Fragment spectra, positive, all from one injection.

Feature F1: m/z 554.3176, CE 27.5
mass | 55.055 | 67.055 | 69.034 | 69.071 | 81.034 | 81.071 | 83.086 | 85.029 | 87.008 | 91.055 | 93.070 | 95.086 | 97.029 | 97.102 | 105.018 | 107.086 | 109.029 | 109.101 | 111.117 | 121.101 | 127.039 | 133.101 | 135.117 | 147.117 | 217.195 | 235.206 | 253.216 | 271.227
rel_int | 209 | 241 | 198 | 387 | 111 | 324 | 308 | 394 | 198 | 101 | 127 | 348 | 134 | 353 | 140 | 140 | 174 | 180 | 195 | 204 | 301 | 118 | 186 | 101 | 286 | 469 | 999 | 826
Fragments: 271.227 C16H31O3+, 253.216 C16H29O2+, 235.206 C16H27O+, 85.029 C4H5O2+. C25H48NO12+; most likely C25H44O12 as [M+NH4]+. No structure assigned.

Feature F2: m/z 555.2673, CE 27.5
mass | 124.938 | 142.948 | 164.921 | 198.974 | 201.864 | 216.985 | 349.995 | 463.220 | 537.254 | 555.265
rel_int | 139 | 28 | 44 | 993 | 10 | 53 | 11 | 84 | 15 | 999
No annotation.

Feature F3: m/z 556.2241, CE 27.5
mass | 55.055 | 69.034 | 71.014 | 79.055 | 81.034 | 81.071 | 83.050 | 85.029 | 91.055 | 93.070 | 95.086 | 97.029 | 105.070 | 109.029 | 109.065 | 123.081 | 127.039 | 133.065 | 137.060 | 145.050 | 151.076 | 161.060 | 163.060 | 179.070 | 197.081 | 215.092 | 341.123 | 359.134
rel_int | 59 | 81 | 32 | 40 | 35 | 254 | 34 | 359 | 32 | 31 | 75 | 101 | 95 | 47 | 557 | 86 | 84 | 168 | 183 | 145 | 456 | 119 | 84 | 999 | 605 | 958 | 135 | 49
Fragment formulas: 215.092 C10H15O5+, 179.070 C10H11O3+. C22H38NO15+; most likely C22H34O15 as [M+NH4]+. No structure assigned. Likely class: Prenol lipids.

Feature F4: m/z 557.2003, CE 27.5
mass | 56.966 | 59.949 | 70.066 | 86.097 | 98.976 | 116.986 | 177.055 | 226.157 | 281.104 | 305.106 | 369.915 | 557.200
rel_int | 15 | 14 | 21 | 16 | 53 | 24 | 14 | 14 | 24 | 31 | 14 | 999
Unknown.

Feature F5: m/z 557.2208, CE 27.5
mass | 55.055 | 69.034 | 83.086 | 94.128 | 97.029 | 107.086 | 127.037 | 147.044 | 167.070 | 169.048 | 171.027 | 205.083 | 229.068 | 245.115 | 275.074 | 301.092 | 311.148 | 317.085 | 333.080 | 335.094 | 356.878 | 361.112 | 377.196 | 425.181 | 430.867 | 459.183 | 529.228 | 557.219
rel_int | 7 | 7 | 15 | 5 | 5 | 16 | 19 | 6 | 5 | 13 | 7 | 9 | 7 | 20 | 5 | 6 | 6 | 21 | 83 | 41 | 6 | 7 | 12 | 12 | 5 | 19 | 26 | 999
C24H38NaO13+; most likely C24H38O13 as [M+Na]+. No structure assigned.

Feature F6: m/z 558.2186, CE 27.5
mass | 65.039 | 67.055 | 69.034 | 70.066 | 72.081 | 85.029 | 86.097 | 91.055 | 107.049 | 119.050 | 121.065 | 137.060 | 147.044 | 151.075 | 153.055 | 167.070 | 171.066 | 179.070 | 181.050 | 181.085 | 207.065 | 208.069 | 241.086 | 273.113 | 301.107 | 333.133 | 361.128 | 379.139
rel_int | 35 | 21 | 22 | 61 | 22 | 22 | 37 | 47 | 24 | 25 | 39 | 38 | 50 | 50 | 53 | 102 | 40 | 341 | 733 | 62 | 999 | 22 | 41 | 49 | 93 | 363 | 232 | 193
The ion is C25H36NO13+.

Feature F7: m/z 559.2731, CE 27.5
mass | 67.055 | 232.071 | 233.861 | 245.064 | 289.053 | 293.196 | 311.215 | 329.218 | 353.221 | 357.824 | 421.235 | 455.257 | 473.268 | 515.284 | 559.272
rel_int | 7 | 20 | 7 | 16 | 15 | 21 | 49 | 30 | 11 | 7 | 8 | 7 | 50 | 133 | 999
No annotation.

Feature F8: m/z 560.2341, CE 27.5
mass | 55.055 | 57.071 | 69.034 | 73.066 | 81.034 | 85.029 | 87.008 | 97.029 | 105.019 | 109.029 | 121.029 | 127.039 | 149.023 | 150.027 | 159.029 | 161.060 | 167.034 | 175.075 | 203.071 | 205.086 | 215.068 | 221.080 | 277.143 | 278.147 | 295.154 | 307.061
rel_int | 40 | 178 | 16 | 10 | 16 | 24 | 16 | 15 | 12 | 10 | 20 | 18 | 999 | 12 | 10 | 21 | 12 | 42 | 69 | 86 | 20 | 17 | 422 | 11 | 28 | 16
Fragments: 277.143 C16H21O4+, 205.086 C12H13O3+, 203.071 C12H11O3+, 175.075 C11H11O2+, 149.023 C8H5O3+, 57.071 C4H9+. C25H38NO13+; most likely C25H34O13 as [M+NH4]+. No structure assigned.

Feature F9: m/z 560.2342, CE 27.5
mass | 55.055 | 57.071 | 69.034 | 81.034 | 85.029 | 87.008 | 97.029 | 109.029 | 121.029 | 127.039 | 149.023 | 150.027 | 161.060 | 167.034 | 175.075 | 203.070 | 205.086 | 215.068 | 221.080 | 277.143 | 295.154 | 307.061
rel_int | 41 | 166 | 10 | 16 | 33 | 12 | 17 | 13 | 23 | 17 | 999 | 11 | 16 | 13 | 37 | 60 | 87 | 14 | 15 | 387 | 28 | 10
C25H38NO13+; most likely C25H34O13 as [M+NH4]+. No structure assigned.

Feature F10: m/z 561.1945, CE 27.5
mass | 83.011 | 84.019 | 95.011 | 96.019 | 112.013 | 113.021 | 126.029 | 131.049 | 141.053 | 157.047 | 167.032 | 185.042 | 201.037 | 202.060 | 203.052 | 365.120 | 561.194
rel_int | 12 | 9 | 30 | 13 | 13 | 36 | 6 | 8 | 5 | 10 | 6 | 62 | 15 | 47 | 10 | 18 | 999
[M+Na]+ of C26H34O12: COc1ccc(C(OC2OC(CO)C(O)C(O)C2O)C(CO)Oc2ccc(C=CCO)cc2OC)cc1O, or an isomer much like it.
Chance of each structure for C26H34O12 [M+Na]+: COc1ccc(C(OC2OC(CO)C(O)C(O)C2O)C(CO)Oc2ccc(C=CCO)cc2OC)cc1O, p=19% | COc1cc(C(O)C(COC2OC(CO)C(O)C(O)C2O)Oc2ccc(C=CCO)cc2OC)ccc1O, p=10% | other, p=71%

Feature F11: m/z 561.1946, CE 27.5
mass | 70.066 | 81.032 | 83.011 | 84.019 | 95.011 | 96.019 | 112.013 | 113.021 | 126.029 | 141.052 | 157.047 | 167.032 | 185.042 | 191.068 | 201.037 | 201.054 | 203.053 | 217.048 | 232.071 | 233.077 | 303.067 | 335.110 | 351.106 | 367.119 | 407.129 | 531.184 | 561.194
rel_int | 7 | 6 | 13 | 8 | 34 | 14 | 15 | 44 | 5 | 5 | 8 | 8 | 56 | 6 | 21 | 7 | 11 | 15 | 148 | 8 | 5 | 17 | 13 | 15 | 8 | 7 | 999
Assigned ions: 335.110 C15H20NaO7+, 217.048 C10H10NaO4+, 201.037 C6H10NaO6+, 185.042 C6H10NaO5+, 113.021 C3H6NaO3+, 95.011 C3H4NaO2+. C26H34NaO12+; most likely C26H34O12 as [M+Na]+. No structure assigned.

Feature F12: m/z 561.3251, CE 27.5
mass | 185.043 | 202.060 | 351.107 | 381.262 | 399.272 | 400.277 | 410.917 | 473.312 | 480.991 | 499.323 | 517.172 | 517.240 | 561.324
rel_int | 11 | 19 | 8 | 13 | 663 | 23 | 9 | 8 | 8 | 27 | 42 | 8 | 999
C26H50NaO11+; most likely C26H50O11 as [M+Na]+. No structure assigned.

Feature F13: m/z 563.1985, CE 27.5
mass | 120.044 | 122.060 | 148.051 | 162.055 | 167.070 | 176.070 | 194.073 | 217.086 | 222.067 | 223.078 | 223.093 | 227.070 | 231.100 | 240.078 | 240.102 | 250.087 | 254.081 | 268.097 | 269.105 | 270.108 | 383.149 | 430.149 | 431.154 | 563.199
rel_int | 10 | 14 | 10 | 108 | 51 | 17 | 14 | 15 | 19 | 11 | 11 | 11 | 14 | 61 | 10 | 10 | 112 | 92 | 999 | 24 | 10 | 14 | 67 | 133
Unassigned.

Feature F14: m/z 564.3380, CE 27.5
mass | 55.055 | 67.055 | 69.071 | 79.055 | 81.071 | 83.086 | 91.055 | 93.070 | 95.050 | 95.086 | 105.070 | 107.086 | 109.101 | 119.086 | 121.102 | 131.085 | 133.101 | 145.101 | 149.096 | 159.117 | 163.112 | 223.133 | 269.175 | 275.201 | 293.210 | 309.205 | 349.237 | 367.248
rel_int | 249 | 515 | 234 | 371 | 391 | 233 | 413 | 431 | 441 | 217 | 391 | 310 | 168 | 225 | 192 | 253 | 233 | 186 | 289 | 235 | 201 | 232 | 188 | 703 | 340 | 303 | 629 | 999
Fragment formulas: 367.248 C21H35O5+, 275.201 C18H27O2+, 67.055 C5H7+. C27H50NO11+; most likely C27H46O11 as [M+NH4]+. No structure assigned.

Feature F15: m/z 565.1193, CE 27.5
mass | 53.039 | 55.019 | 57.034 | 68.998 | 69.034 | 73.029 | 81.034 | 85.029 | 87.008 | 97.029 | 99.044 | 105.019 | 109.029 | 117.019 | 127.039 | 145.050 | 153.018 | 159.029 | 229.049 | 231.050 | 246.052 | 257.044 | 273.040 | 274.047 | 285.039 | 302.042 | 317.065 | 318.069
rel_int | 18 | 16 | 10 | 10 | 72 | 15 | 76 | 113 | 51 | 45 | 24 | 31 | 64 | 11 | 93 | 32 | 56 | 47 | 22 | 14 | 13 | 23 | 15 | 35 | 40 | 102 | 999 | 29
Peaks explained: 317.065 C16H13O7+, 127.039 C6H7O3+, 109.029 C6H5O2+, 85.029 C4H5O2+, 81.034 C5H5O+, 69.034 C4H5O+. [M+H]+ of C25H24O15: Isorhamnetin 3-(6''-malonylglucoside), COc1cc(-c2oc3cc(O)cc(O)c3c(=O)c2OC2OC(COC(=O)CC(=O)O)C(O)C(O)C2O)ccc1O, or an isomer much like it. Likely class: Flavonoids.
Chance of each structure for C25H24O15 [M+H]+: Isorhamnetin 3-(6''-malonylglucoside), COc1cc(-c2oc3cc(O)cc(O)c3c(=O)c2OC2OC(COC(=O)CC(=O)O)C(O)C(O)C2O)ccc1O, p=48% | other, p=52%

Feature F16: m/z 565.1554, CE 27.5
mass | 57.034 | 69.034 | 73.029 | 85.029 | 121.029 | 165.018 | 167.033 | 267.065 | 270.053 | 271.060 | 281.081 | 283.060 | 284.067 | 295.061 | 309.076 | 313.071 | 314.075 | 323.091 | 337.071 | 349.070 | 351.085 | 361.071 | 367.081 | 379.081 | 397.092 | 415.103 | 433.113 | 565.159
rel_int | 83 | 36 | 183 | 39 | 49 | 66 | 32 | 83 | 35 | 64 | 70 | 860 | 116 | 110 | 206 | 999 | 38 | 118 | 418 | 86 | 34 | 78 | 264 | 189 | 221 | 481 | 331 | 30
Peaks explained: 313.071 C17H13O6+, 283.060 C16H11O5+. C26H29O14+; most likely C26H28O14 as [M+H]+. No structure assigned.
Chance of each structure for C26H28O14 [M+H]+: O=c1cc(-c2ccc(O)cc2)oc2c(C3OC(CO)C(O)C(O)C3OC3OCC(O)C(O)C3O)c(O)cc(O)c12, p=33% | Isovitexin 2''-O-arabinoside, O=c1cc(-c2ccc(O)cc2)oc2cc(O)c(C3OC(CO)C(O)C(O)C3OC3OCC(O)C(O)C3O)c(O)c12, p=13% | other, p=54%

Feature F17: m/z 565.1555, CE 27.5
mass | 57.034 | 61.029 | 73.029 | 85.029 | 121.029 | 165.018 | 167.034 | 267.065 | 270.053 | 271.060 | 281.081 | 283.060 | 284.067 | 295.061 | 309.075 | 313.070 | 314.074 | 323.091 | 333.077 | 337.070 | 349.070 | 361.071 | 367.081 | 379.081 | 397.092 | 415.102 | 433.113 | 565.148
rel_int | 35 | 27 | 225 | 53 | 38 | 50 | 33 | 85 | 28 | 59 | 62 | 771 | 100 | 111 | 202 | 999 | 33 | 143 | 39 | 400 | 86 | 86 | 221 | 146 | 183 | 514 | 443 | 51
C26H29O14+; most likely C26H28O14 as [M+H]+. No structure assigned.
Chance of each structure for C26H28O14 [M+H]+: O=c1cc(-c2ccc(O)cc2)oc2c(C3OC(CO)C(O)C(O)C3OC3OCC(O)C(O)C3O)c(O)cc(O)c12, p=33% | Isovitexin 2''-O-arabinoside, O=c1cc(-c2ccc(O)cc2)oc2cc(O)c(C3OC(CO)C(O)C(O)C3OC3OCC(O)C(O)C3O)c(O)c12, p=13% | other, p=54%

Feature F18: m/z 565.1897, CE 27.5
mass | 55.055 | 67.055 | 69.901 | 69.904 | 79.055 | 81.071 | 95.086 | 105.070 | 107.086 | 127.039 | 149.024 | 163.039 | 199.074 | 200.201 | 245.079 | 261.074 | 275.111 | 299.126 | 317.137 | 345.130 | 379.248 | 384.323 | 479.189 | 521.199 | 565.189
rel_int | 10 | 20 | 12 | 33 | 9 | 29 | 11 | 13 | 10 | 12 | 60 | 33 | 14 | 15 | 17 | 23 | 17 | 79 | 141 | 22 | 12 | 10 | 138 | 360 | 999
Fragment formulas: 521.199 C24H34NaO11+, 317.137 C16H22NaO5+. C25H34NaO13+; most likely C25H34O13 as [M+Na]+. No structure assigned.

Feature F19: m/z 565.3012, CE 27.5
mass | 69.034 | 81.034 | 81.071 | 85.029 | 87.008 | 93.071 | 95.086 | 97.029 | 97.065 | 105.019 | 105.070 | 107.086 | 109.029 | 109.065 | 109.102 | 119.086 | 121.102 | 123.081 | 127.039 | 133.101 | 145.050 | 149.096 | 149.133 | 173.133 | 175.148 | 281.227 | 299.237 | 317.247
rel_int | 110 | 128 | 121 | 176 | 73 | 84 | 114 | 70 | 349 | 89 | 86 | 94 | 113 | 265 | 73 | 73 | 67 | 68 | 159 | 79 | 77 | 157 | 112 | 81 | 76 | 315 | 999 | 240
C30H45O10+; most likely C30H44O10 as [M+H]+. No structure assigned. Likely class: Steroids and steroid derivatives.

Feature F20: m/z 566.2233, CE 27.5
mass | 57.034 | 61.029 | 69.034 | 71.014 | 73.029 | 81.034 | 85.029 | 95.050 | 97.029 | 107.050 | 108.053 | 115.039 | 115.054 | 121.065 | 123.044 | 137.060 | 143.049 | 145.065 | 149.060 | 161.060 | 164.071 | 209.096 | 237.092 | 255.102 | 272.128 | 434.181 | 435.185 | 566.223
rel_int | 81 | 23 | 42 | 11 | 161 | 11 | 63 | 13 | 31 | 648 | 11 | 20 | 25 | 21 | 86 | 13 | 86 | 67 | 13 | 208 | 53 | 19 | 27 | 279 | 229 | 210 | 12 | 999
Fragment formulas: 272.128 C16H18NO3+, 255.102 C16H15O3+, 107.050 C7H7O+. C27H36NO12+; most likely C27H35NO12 as [M+H]+. No structure assigned. Likely class: Isoquinolines and derivatives.

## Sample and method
Species named by the depositors: Sagittaria trifolia
Instrument: Q Exactive
Dataset: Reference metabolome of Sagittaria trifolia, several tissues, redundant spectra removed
